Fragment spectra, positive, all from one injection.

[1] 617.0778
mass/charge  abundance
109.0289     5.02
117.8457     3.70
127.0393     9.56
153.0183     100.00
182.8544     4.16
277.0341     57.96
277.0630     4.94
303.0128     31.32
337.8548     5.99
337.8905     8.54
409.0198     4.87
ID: The ion is C27H21O17+. Class: Tannins. Observed at 143 s.
Fragment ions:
- 109.0289: C6H5O2+
- 127.0393: C6H7O3+
- 153.0183: C7H5O4+
- 277.0341: C13H9O7+

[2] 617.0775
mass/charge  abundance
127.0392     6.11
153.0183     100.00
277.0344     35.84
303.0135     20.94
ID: The ion is C27H21O17+. Class: Tannins. Observed at 119 s.
Fragment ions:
- 127.0392: C6H7O3+
- 153.0183: C7H5O4+
- 277.0344: C13H9O7+

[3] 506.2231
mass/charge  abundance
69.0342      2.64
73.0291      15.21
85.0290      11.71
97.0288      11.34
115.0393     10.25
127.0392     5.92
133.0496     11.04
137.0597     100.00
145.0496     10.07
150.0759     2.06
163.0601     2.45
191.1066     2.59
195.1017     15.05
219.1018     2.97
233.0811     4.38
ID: Ion C22H36NO12+, likely [M+NH4]+ of C22H32O12; structure open. Observed at 234 s.
Fragment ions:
- 73.0291: C3H5O2+
- 85.0290: C4H5O2+
- 97.0288: C5H5O2+
- 115.0393: C5H7O3+
- 127.0392: C6H7O3+
- 133.0496: C5H9O4+
- 137.0597: C8H9O2+
- 145.0496: C6H9O4+
- 195.1017: C11H15O3+
- 233.0811: C13H13O4+

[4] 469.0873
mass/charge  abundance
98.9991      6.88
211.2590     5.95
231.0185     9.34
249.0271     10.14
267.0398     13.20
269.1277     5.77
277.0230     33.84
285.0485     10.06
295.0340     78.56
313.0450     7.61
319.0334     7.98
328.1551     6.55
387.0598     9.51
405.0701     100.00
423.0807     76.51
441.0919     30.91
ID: No annotation. Observed at 124 s.

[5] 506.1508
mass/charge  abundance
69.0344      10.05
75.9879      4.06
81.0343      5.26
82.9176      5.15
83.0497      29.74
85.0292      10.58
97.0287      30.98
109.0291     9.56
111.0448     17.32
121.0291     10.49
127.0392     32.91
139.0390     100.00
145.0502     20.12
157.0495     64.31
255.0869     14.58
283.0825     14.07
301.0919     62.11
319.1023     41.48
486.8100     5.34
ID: Ion C20H28NO14+, likely [M+NH4]+ of C20H24O14; structure open. Observed at 143 s.
Fragment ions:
- 69.0344: C4H5O+
- 81.0343: C5H5O+
- 83.0497: C5H7O+
- 85.0292: C4H5O2+
- 97.0287: C5H5O2+
- 109.0291: C6H5O2+
- 111.0448: C6H7O2+
- 121.0291: C7H5O2+
- 127.0392: C6H7O3+
- 139.0390: C7H7O3+
- 145.0502: C6H9O4+
- 157.0495: C7H9O4+
- 255.0869: C12H15O6+
- 283.0825: C13H15O7+
- 301.0919: C13H17O8+
- 319.1023: C13H19O9+

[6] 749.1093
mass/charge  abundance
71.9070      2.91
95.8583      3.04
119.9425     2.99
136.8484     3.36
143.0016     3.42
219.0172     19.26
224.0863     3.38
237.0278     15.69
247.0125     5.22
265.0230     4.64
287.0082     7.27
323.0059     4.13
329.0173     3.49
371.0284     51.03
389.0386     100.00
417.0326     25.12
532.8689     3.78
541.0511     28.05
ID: No confident match or formula. Observed at 134 s.

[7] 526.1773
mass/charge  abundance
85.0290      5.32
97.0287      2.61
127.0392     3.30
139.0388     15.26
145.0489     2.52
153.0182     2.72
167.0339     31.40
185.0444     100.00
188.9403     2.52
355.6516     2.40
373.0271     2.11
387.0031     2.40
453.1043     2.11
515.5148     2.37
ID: Ion C20H32NO15+, likely [M+NH4]+ of C20H28O15; structure open. Observed at 117 s.
Fragment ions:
- 85.0290: C4H5O2+
- 139.0388: C7H7O3+
- 167.0339: C8H7O4+
- 185.0444: C8H9O5+

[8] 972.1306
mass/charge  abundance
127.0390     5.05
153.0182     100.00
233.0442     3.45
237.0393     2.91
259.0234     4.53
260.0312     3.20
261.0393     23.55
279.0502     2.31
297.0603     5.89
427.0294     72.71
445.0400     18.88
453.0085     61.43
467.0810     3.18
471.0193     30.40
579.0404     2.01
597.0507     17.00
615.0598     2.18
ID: The ion is C41H34NO27+. Class: Tannins. Observed at 224 s.
Fragment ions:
- 127.0390: C6H7O3+
- 153.0182: C7H5O4+
- 259.0234: C13H7O6+
- 261.0393: C13H9O6+
- 297.0603: C13H13O8+
- 427.0294: C20H11O11+
- 445.0400: C20H13O12+
- 471.0193: C21H11O13+
- 597.0507: C27H17O16+

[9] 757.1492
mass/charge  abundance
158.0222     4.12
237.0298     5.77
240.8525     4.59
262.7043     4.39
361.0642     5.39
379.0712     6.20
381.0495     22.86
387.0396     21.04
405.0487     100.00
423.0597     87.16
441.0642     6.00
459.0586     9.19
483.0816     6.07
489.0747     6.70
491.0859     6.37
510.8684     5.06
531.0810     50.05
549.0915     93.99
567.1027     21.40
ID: Not annotated. Observed at 199 s.

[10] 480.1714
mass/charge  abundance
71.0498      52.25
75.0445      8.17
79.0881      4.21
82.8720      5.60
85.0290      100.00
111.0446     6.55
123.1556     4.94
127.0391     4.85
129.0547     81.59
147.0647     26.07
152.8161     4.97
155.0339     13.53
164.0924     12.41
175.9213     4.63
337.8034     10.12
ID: Ion C19H30NO13+, likely [M+NH4]+ of C19H26O13; structure open. Class: Organooxygen compounds. Observed at 189 s.
Fragment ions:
- 71.0498: C4H7O+
- 75.0445: C3H7O2+
- 85.0290: C4H5O2+
- 111.0446: C6H7O2+
- 127.0391: C6H7O3+
- 129.0547: C6H9O3+
- 147.0647: C6H11O4+
- 155.0339: C7H7O4+
- 164.0924: C6H14NO4+

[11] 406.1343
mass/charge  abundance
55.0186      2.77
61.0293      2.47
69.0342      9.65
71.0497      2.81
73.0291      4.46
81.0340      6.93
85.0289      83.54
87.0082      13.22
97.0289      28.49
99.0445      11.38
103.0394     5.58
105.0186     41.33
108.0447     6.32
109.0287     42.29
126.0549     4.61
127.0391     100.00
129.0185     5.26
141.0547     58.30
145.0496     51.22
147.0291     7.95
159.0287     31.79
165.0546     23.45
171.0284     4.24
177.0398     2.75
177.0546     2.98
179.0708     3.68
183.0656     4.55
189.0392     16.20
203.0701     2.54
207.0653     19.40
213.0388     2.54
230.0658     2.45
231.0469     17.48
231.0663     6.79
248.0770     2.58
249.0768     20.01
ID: Ion C16H24NO11+, likely [M+NH4]+ of C16H20O11; structure open. Class: Organooxygen compounds. Observed at 203 s.
Fragment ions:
- 69.0342: C4H5O+
- 73.0291: C3H5O2+
- 81.0340: C5H5O+
- 85.0289: C4H5O2+
- 87.0082: C3H3O3+
- 97.0289: C5H5O2+
- 99.0445: C5H7O2+
- 103.0394: C4H7O3+
- 105.0186: C3H5O4+
- 109.0287: C6H5O2+
- 127.0391: C6H7O3+
- 129.0185: C5H5O4+
- 141.0547: C7H9O3+
- 145.0496: C6H9O4+
- 147.0291: C5H7O5+
- 159.0287: C6H7O5+
- 165.0546: C9H9O3+
- 171.0284: C7H7O5+
- 183.0656: C9H11O4+
- 189.0392: C7H9O6+
- 207.0653: C11H11O4+
- 231.0663: C13H11O4+
- 249.0768: C13H13O5+
Ranked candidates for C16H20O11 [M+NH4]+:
- COc1cc(OC2OC(COC(=O)CC(=O)O)C(O)C(O)C2O)ccc1O (in silico): 13%
- other: 87%

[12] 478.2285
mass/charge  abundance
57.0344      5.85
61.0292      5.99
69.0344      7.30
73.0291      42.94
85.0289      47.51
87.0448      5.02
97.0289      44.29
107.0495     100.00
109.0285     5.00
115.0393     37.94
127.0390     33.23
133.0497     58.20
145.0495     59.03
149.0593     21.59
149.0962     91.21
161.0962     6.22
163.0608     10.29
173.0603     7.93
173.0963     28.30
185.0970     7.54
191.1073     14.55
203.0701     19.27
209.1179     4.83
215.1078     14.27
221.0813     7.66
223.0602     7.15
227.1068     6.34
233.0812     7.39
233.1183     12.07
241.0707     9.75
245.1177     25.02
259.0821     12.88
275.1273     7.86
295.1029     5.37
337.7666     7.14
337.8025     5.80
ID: 4-(4-Hydroxyphenyl)-2-butanyl 6-O-[(4xi)-alpha-L-threo-pentofuranosyl]-beta-D-glucopyranoside, C21H32O11, [M+NH4]+, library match (level 2). SMILES CC(CCc1ccc(O)cc1)OC1OC(COC2OC(CO)C(O)C2O)C(O)C(O)C1O Could also be CC(CCc1ccc(O)cc1)OC1OC(COC2OCC(O)(CO)C2O)C(O)C(O)C1O. Observed at 220 s.
Fragment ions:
- 69.0344: C4H5O+
- 73.0291: C3H5O2+
- 85.0289: C4H5O2+
- 97.0289: C5H5O2+
- 107.0495: C7H7O+
- 115.0393: C5H7O3+
- 127.0390: C6H7O3+
- 133.0497: C5H9O4+
- 145.0495: C6H9O4+
- 149.0593: C9H9O2+
- 149.0962: C10H13O+
- 163.0608: C6H11O5+
- 173.0603: C11H9O2+
- 173.0963: C12H13O+
- 185.0970: C13H13O+
- 191.1073: C12H15O2+
- 203.0701: C12H11O3+
- 209.1179: C12H17O3+
- 215.1078: C14H15O2+
- 221.0813: C12H13O4+
- 223.0602: C11H11O5+
- 227.1068: C15H15O2+
- 233.0812: C13H13O4+
- 233.1183: C14H17O3+
- 241.0707: C11H13O6+
- 245.1177: C15H17O3+
- 259.0821: C11H15O7+
- 295.1029: C11H19O9+

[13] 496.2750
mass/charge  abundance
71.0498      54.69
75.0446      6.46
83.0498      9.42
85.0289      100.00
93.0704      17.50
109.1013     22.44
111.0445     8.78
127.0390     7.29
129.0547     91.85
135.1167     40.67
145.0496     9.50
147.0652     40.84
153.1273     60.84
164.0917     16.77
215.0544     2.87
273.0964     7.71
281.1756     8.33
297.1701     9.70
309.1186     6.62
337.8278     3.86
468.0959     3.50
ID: Ion C22H42NO11+, likely [M+NH4]+ of C22H38O11; structure open. Observed at 240 s.
Fragment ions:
- 71.0498: C4H7O+
- 75.0446: C3H7O2+
- 83.0498: C5H7O+
- 85.0289: C4H5O2+
- 93.0704: C7H9+
- 109.1013: C8H13+
- 111.0445: C6H7O2+
- 127.0390: C6H7O3+
- 129.0547: C6H9O3+
- 135.1167: C10H15+
- 145.0496: C6H9O4+
- 147.0652: C6H11O4+
- 153.1273: C10H17O+
- 164.0917: C6H14NO4+
- 309.1186: C12H21O9+

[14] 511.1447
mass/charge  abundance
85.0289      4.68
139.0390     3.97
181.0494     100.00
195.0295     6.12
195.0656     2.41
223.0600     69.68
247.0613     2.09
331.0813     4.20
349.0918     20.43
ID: Ion C23H27O13+, likely [M+H]+ of C23H26O13; structure open. Observed at 197 s.
Fragment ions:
- 85.0289: C4H5O2+
- 181.0494: C9H9O4+
- 195.0295: C9H7O5+
- 223.0600: C11H11O5+
- 331.0813: C17H15O7+
- 349.0918: C17H17O8+
Ranked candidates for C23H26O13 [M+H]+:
- COc1cc(C(=O)C(=Cc2c(O)cc(O)cc2O)OC2OC(CO)C(O)C(O)C2O)cc(OC)c1O: 10%
- other: 90%

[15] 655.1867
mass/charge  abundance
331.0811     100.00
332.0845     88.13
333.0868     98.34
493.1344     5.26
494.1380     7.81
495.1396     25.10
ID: The ion is C29H35O17+. Observed at 198 s.
Fragment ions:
- 331.0811: C17H15O7+
- 493.1344: C23H25O12+

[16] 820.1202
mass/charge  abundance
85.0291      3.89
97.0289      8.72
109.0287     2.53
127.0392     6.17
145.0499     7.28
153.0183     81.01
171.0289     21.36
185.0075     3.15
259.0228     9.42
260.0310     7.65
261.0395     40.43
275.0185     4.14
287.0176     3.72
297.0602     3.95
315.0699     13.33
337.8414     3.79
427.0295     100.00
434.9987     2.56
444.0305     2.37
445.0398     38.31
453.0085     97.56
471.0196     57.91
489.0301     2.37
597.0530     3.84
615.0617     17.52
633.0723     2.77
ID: The ion is C34H30NO23+. Observed at 180 s.
Fragment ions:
- 97.0289: C5H5O2+
- 127.0392: C6H7O3+
- 145.0499: C6H9O4+
- 153.0183: C7H5O4+
- 171.0289: C7H7O5+
- 261.0395: C13H9O6+
- 275.0185: C13H7O7+
- 427.0295: C20H11O11+
- 445.0398: C20H13O12+
- 471.0196: C21H11O13+
- 615.0617: C27H19O17+

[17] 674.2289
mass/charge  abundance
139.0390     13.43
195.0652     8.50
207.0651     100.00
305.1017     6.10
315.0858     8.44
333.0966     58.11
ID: Ion C29H40NO17+, likely [M+NH4]+ of C29H36O17; structure open. Observed at 217 s.
Fragment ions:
- 139.0390: C7H7O3+
- 195.0652: C10H11O4+
- 207.0651: C11H11O4+
- 305.1017: C16H17O6+
- 315.0858: C17H15O6+
- 333.0966: C17H17O7+
Ranked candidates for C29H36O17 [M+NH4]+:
- COc1cc(C2Oc3cc(O)cc(OC4OC(CO)C(O)C(O)C4O)c3C=C2OC2OC(CO)C(O)C(O)C2O)cc(OC)c1O: 11%
- COc1cc(C2Oc3cc(OC4OC(CO)C(O)C(O)C4O)cc(O)c3C=C2OC2OC(CO)C(O)C(O)C2O)cc(OC)c1O: 4%
- other: 85%

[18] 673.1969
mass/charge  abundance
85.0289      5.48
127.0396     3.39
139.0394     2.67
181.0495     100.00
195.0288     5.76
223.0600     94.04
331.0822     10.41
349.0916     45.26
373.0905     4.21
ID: Ion C29H37O18+, likely [M+H]+ of C29H36O18; structure open. Observed at 197 s.
Fragment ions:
- 85.0289: C4H5O2+
- 181.0495: C9H9O4+
- 195.0288: C9H7O5+
- 223.0600: C11H11O5+
- 331.0822: C17H15O7+
- 349.0916: C17H17O8+

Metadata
Organism: Loropetalum chinense
MS platform: Orbitrap Fusion
Study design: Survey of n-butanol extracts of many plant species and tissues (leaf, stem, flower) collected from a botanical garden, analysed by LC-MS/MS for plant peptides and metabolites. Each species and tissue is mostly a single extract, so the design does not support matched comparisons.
Run details: setting: botanical garden, adult live plants; material: leaf
Title: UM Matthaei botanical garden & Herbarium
Keywords: Plant peptides
Repository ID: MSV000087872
